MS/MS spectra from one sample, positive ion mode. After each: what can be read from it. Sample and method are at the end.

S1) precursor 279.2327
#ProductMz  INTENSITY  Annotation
79.0543  165  C6H7+
81.0700  692  C6H9+
83.0857  142  C6H11+
93.0699  650  C7H9+
95.0855  1000  C7H11+
97.0650  151  C6H9O+
99.0440  250  C5H7O2+
99.0803  214  C6H11O+
105.0698  175  C8H9+
107.0854  451  C8H11+
109.1012  535  C8H13+
119.0856  234  C9H11+
121.1012  425
123.0805  143
125.0959  234
127.1118  152  C8H15O+
133.1011  245
135.1169  352  C10H15+
141.0907  214  C8H13O2+
145.1013  203  C11H13+
147.1166  255  C11H15+
149.1325  241  C11H17+
159.1167  212
173.1325  265
187.1478  168
203.1796  320  C15H23+ (loss of C3H8O2)
243.2108  378  C18H27+ (loss of 2 H2O)
279.2317  353  C18H31O2+ precursor
Annotation?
The ion is C18H31O2+. Estimated probability 1.00. RT = 5.5 min

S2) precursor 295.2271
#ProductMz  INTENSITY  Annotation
79.0544  195  C6H7+
81.0700  454  C6H9+
83.0857  125  C6H11+
91.0543  163  C7H7+
93.0699  449  C7H9+
95.0491  260  C6H7O+
95.0855  425  C7H11+
97.0649  111  C6H9O+
99.0805  233  C6H11O+
105.0698  148  C8H9+
107.0855  299  C8H11+
109.0649  120  C7H9O+
109.1012  322  C8H13+
119.0855  224  C9H11+
121.1011  288
123.0805  112
123.1168  106  C9H15+
125.0964  157
133.1011  222
135.1168  169  C10H15+
137.0960  219  C9H13O+
139.1118  108  C9H15O+
147.1168  142  C11H15+
149.1324  118  C11H17+
151.1118  548  C10H15O+
161.1328  108  C12H17+
277.2159  991  C18H29O2+ (loss of H2O)
295.2266  1000  C18H31O3+ precursor
What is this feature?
The ion is C18H31O3+. Estimated probability 1.00. RT = 5.6 min

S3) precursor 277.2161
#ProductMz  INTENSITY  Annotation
79.0544  537  C6H7+
81.0701  353  C6H9+
83.0856  75  C6H11+
91.0543  161  C7H7+
93.0699  1000  C7H9+
95.0491  104  C6H7O+
95.0856  325  C7H11+
105.0699  150  C8H9+
107.0856  591  C8H11+
109.0648  56  C7H9O+
109.1013  198  C8H13+
119.0855  176  C9H11+
121.1012  579
123.0804  62
123.1169  63  C9H15+
131.0855  77  C10H11+
133.1011  203
135.1168  730  C10H15+
145.1010  72  C11H13+
147.1169  143  C11H15+
149.1325  308  C11H17+
159.1168  65  C12H15+
161.1324  83  C12H17+
163.1483  65  C12H19+
171.1164  85
235.1690  57  C15H23O2+ (loss of C3H6)
259.2057  84  C18H27O+ (loss of H2O)
277.2163  821  C18H29O2+ precursor
Best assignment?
The ion is C18H29O2+. Estimated probability 1.00. RT = 5.6 min

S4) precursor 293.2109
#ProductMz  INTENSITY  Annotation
79.0544  64  C6H7+
81.0701  131  C6H9+
93.0700  106  C7H9+
95.0492  281  C6H7O+
95.0855  138  C7H11+
99.0805  61  C6H11O+
105.0702  70  C8H9+
107.0856  120  C8H11+
109.0649  61  C7H9O+
109.1012  101  C8H13+
119.0856  107  C9H11+
121.1013  79
123.0803  66
125.0962  56
133.1011  61
135.1165  56  C10H15+
137.0961  70  C9H13O+
145.1013  76  C11H13+
147.1171  59  C11H15+
149.0962  129  C10H13O+
151.1118  250  C10H15O+
159.1170  64  C12H15+
163.1120  117  C11H15O+
165.1269  74  C11H17O+
177.1275  57  C12H17O+
223.1321  83  C13H19O3+ (loss of C5H10)
275.2010  149  C18H27O2+ (loss of H2O)
293.2109  1000  C18H29O3+ precursor
Best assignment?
The ion is C18H29O3+. Estimated probability 1.00. RT = 5.6 min

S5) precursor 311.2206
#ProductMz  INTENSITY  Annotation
79.0544  65  C6H7+
81.0700  167  C6H9+
83.0857  63  C6H11+
93.0700  133  C7H9+
95.0855  199  C7H11+
97.1011  72  C7H13+
99.0804  70  C6H11O+
101.0599  65  C5H9O2+
105.0696  66  C8H9+
107.0859  91  C8H11+
109.0648  65  C7H9O+
109.1011  110  C8H13+
111.0444  110  C6H7O2+
111.0806  66  C7H11O+
119.0853  99  C9H11+
121.1010  70
123.0801  66
125.0962  153
131.0857  61  C10H11+
133.1011  65
135.0804  62
135.1166  59  C10H15+
145.1014  61  C11H13+
151.1118  96  C10H15O+
159.1169  69  C12H15+
165.1275  60  C11H17O+
275.2002  116  C18H27O2+ (loss of 2 H2O)
293.2111  1000  C18H29O3+ (loss of H2O)
Which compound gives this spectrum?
The ion is C18H31O4+. Estimated probability 1.00. RT = 5.6 min

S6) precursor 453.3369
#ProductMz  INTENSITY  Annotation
79.0542  95  C6H7+
81.0699  218  C6H9+
83.0856  72  C6H11+
91.0539  91  C7H7+
93.0699  183  C7H9+
95.0857  241  C7H11+
97.1014  81  C7H13+
105.0698  172  C8H9+
107.0856  241  C8H11+
109.0648  83  C7H9O+
109.1011  264  C8H13+
111.0803  99  C7H11O+
119.0858  118  C9H11+
121.0646  92  C8H9O+
121.1012  179
123.0809  67
125.0960  149
127.1118  80  C8H15O+
133.1013  135
135.0804  73
135.1167  114  C10H15+
145.1012  112  C11H13+
147.1167  82  C11H15+
149.0963  76  C10H13O+
183.1171  77  C14H15+
351.1874  76
435.3263  229  C30H43O2+ (loss of H2O)
453.3364  1000  C30H45O3+ precursor
Annotation?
The ion is C30H45O3+. Estimated probability 1.00. RT = 5.6 min

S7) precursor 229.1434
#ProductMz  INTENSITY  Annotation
81.0698  73  C6H9+
93.0702  56  C7H9+
99.0077  1000  C4H3O3+
105.0333  424  C7H5O+
109.1011  279  C8H13+
117.0180  261  C4H5O4+
119.0854  79  C9H11+
145.1009  64  C11H13+ (loss of CH8O4)
151.0391  941
152.0144  44
159.1170  123
172.9625  44
173.1184  66
173.1328  156
187.1471  48
What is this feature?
Ion C12H21O4+, likely [M+H]+ of C12H20O4; structure open. Class: Fatty Acyls. Estimated probability 0.97. RT = 5.7 min

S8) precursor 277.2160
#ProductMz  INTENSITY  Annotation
79.0544  359  C6H7+
81.0701  495  C6H9+
91.0542  179  C7H7+
93.0699  751  C7H9+
95.0491  104  C6H7O+
95.0855  478  C7H11+
105.0700  200  C8H9+
107.0856  545  C8H11+
109.1012  291  C8H13+
119.0856  229  C9H11+
121.1011  499
123.0804  132
123.1168  124  C9H15+
125.0961  191
131.0853  128  C10H11+
133.1012  209
135.0803  110
135.1169  427  C10H15+
145.1012  166  C11H13+
147.1169  168  C11H15+
149.1327  309  C11H17+
159.1168  132  C12H15+
161.1327  133  C12H17+
163.1116  102  C11H15O+
163.1480  119  C12H19+
259.1693  125
259.2059  177  C18H27O+ (loss of H2O)
277.2165  1000  C18H29O2+ precursor
Best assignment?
The ion is C18H29O2+. Estimated probability 1.00. RT = 5.7 min

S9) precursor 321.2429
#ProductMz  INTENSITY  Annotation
79.0544  277  C6H7+
81.0699  547  C6H9+
93.0698  605  C7H9+
95.0855  478  C7H11+
97.1012  303  C7H13+
99.0805  268  C6H11O+
105.0699  360  C8H9+
107.0856  1000  C8H11+
109.0648  327  C7H9O+
109.1010  333  C8H13+
119.0854  377  C9H11+
121.1012  431
123.0807  328
125.0961  528
133.1011  579
135.0803  304
135.1170  444  C10H15+
145.1011  331  C11H13+
147.1167  378  C11H15+
149.0962  524  C10H13O+
151.1117  756  C10H15O+
159.1167  294  C12H15+
165.1274  272  C11H17O+
193.1583  338  C13H21O+
221.1539  267  C14H21O2+
275.2001  942  C18H27O2+ (loss of C2H6O)
303.2320  330  C20H31O2+ (loss of H2O)
321.2426  759  C20H33O3+ precursor
Best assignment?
The ion is C20H33O3+. Estimated probability 1.00. RT = 5.8 min

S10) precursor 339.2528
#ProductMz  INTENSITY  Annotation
79.0545  171  C6H7+
81.0701  444  C6H9+
83.0857  116  C6H11+
91.0542  97  C7H7+
93.0699  291  C7H9+
95.0490  103  C6H7O+
95.0855  379  C7H11+
97.1011  137  C7H13+
99.0439  93
105.0700  135  C8H9+
107.0855  302  C8H11+
109.0648  97  C7H9O+
109.1013  217  C8H13+
111.0800  94  C7H11O+
119.0851  160  C9H11+
121.1012  253
125.0958  127
133.1013  203
135.0805  92
135.1170  152  C10H15+
145.1010  89  C11H13+
147.1168  110  C11H15+
149.0961  137  C10H13O+
159.1170  99  C12H15+
177.1270  112  C12H17O+
275.1996  236  C18H27O2+ (loss of C2H8O2)
321.2430  211  C20H33O3+ (loss of H2O)
339.2503  1000  C20H35O4+ precursor
Which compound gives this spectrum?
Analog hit: FA 18:2;O3 | [M+H-H2O]+ | delta +28.0313 | +C2H4. That gives C20H35O4+. Probably C2H4 more (chain two carbons longer, or two methyls); the site is not known. The link is tentative. RT = 5.8 min

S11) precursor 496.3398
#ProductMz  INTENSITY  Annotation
86.0965  223  C5H12N+
104.1069  720  C5H14NO+
124.9998  98  C2H6O4P+
184.0733  1000  C5H15NO4P+
313.2734  29
478.3290  66  C24H49NO6P+ (loss of H2O)
496.3399  153  C24H51NO7P+ precursor
What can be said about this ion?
Fragments are those of a lysophosphatidylcholine. Mass fits LPC 16:0, C24H50NO7P, as [M+H]+. RT = 5.8 min

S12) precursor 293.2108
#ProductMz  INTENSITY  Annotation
79.0544  374  C6H7+
81.0701  409  C6H9+
83.0855  168  C6H11+
91.0542  204  C7H7+
93.0699  409  C7H9+
95.0491  342  C6H7O+
95.0855  343  C7H11+
97.1010  335  C7H13+
105.0700  262  C8H9+
107.0491  218  C7H7O+
107.0855  733  C8H11+
109.0649  161  C7H9O+
109.1012  308  C8H13+
119.0855  344  C9H11+
121.1011  265
123.0805  159
125.0961  596
131.0857  186  C10H11+
133.1010  326
135.0803  209
147.1167  292  C11H15+
149.0961  899  C10H13O+
151.1118  529  C10H15O+
159.1166  195  C12H15+
177.1274  185  C12H17O+
257.1894  244  C18H25O+ (loss of 2 H2O)
275.2004  790  C18H27O2+ (loss of H2O)
293.2111  1000  C18H29O3+ precursor
Identity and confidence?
The ion is C18H29O3+. Class: Fatty Acyls. Estimated probability 1.00. RT = 5.8 min

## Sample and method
Source given for the study: Homo sapiens
Instrument: Q Exactive
Material: surface swab
Setting: house
Extract: ethanol
Title: Homechem LCMS data
